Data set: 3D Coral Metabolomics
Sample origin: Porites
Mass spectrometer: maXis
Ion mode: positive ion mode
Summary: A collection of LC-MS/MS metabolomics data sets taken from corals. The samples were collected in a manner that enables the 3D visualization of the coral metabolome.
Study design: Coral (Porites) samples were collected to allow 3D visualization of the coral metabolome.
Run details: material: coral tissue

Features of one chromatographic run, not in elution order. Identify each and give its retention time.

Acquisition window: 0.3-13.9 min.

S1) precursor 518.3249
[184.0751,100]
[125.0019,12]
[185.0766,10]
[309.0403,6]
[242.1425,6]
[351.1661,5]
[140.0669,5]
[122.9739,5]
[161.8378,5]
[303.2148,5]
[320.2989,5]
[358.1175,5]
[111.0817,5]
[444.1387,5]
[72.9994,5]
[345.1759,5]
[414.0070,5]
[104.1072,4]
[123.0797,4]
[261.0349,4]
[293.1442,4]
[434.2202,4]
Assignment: [M+H]+ of LPC 18:3, C26H48NO7P (rule-based lipid annotation). Retention time: 349 s.

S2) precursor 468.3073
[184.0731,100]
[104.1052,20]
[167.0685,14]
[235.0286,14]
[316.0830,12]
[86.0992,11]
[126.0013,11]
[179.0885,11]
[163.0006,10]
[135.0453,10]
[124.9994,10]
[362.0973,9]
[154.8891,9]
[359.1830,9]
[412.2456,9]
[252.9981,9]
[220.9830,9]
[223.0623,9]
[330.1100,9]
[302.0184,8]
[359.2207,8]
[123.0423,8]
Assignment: Assigned ions: 184.0731 C5H15NO4P+, 163.0006 CH8O7P+, 135.0453 C8H7O2+, 124.9994 C2H6O4P+. Composition C22H47NO7P+; not identified further. Likely class: Glycerophospholipids. Estimated probability 0.98. Retention time: 342 s.

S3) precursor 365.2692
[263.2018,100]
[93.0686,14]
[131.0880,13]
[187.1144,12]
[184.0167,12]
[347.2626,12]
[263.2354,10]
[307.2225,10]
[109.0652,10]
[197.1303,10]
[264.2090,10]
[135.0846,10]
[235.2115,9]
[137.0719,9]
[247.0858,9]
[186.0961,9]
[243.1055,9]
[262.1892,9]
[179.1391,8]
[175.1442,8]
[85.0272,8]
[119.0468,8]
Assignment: Composition C22H37O4+; not identified further. Estimated probability 0.98. Retention time: 451 s.
Candidates, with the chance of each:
misoprostol, CCCCC(C)(O)CC=CC1C(O)CC(=O)C1CCCCCCC(=O)OC as [M+H-H2O]+: 0.10
CCCCC(C)(O)CC=CC1C=CC(=O)C1CCCCCCC(=O)OC as [M+H]+: 0.07
CCCCC(C)(O)CC=CC1=C(CCCCCCC(=O)OC)C(=O)CC1 as [M+H]+: 0.03
something else: 0.80

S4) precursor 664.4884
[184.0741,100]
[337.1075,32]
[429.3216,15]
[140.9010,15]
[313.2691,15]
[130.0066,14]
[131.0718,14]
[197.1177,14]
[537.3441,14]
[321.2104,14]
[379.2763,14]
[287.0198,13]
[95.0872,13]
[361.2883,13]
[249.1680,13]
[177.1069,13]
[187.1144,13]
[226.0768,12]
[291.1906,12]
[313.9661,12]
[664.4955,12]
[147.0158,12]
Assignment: Lipid: PC 27:0 (C35H70NO8P, [M+H]+). Retention time: 525 s.

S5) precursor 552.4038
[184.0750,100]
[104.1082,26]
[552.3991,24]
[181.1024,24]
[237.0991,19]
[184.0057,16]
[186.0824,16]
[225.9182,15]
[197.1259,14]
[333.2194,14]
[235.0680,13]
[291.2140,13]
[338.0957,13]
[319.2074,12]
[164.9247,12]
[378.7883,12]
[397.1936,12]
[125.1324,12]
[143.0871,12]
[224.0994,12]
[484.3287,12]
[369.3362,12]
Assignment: [M+H]+ of LPC 20:0, C28H58NO7P (rule-based lipid annotation). Retention time: 477 s.
